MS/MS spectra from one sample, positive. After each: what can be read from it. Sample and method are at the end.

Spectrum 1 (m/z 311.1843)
111.0448:5[C6H7O2+] 125.0579:4[C7H9O2+] 135.0467:3 153.0552:23[C8H9O3+] 163.0393:2 163.1099:2 164.0347:3 167.0215:2 181.0488:3 181.1233:6[C11H17O2+] 182.0456:2 191.1073:13[C12H15O2+] 209.1171:100[C12H17O3+] 210.1234:13 211.1226:2 237.1105:21[C13H17O4+ (C4H10O lost)] 238.1102:2 255.1199:3
ID: Ion C17H27O5+, likely [M+H]+ of C17H26O5; structure open. It comes off at 5.9 min.

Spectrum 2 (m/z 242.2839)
128.1443:4[C8H18N+] 130.1590:15[C8H20N+] 158.1897:21[C10H24N+ (C6H12 lost)] 159.1918:5 242.2847:100[C16H36N+ precursor]
ID: The ion is C16H36N+. Likely class: Organonitrogen compounds. It comes off at 6.0 min.

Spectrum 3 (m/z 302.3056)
88.0769:7 106.0869:6 188.0468:1 240.2693:1[C16H34N+ (C2H6O2 lost)] 258.2793:2[C16H36NO+ (C2H4O lost)] 284.2957:12[C18H38NO+ (H2O lost)] 285.3049:2 302.3056:100[C18H40NO2+ precursor]
ID: The ion is C18H40NO2+. It comes off at 6.4 min.

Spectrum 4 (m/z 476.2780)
93.0700:5[C7H9+] 95.0734:3 95.0869:4[C7H11+] 98.9839:6[H4O4P+] 121.1005:4[C9H13+] 122.1114:3 133.1008:7 135.1175:6[C10H15+] 149.1322:3 173.0190:4 173.1326:4[C13H17+] 184.0777:6[C12H10NO+] 202.1036:3 243.2131:3 261.2176:4 262.2234:3 275.2014:3 304.2652:22[C20H34NO+] 305.2635:5 331.9559:3 335.2017:4[C16H32O5P+] 335.2586:100[C21H35O3+] 336.2608:36
ID: The ion is C23H43NO7P+. Likely class: Glycerophospholipids. It comes off at 6.5 min.

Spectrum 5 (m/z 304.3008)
91.0554:79[C7H7+] 92.0590:6 212.2380:100[C14H30N+ (C7H8 lost)] 213.2413:13 304.3010:82[C21H38N+ precursor]
ID: Benzododecinium, CCCCCCCCCCCC[N+](C)(C)Cc1ccccc1 or a close isomer (C21H38N, [M]+). Likely class: Benzene and substituted derivatives. It comes off at 6.9 min.
Chance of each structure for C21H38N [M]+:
- Benzododecinium, CCCCCCCCCCCC[N+](C)(C)Cc1ccccc1: 0.96
- other: 0.04

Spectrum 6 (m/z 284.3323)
144.1749:39[C9H22N+] 145.1797:4 158.1924:4[C10H24N+] 172.2062:20[C11H26N+] 173.2088:2 210.9677:3 228.9809:3 284.3315:100[C19H42N+ precursor]
ID: The ion is C19H42N+. Likely class: Organonitrogen compounds. It comes off at 7.0 min.

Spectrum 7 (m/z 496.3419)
86.0979:4 104.1077:21[C5H14NO+] 125.0004:6[C2H6O4P+] 184.0738:100 185.0773:6 258.1109:3 313.2749:5[C19H37O3+] 478.3314:5[C24H49NO6P+ (H2O lost)] 496.3419:22[C24H51NO7P+ precursor]
ID: The ion is C24H51NO7P+. Likely class: Glycerophospholipids. It comes off at 7.0 min.

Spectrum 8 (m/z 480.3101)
95.0870:5[C7H11+] 98.9870:4 107.0884:4 109.1011:5[C8H13+] 121.1037:4 155.0101:9[C3H8O5P+] 202.1103:5 308.2925:23[C20H38NO+] 313.2758:11[C19H37O3+] 339.2914:100[C21H39O3+] 340.2949:32
ID: Ion C23H47NO7P+, likely [M+H]+ of C23H46NO7P; structure open. Likely class: Glycerophospholipids. It comes off at 7.1 min.

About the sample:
Source given for the study: food metagenome
Acquired on: maXis
Material: beverage
Method: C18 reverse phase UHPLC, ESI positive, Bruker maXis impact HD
Extract: ethanol-water (9:1)
Food category: beverage_nonalcoholic
Setting: liquid
Title: GFOP - Food - Beverage - Data set 1
Keywords: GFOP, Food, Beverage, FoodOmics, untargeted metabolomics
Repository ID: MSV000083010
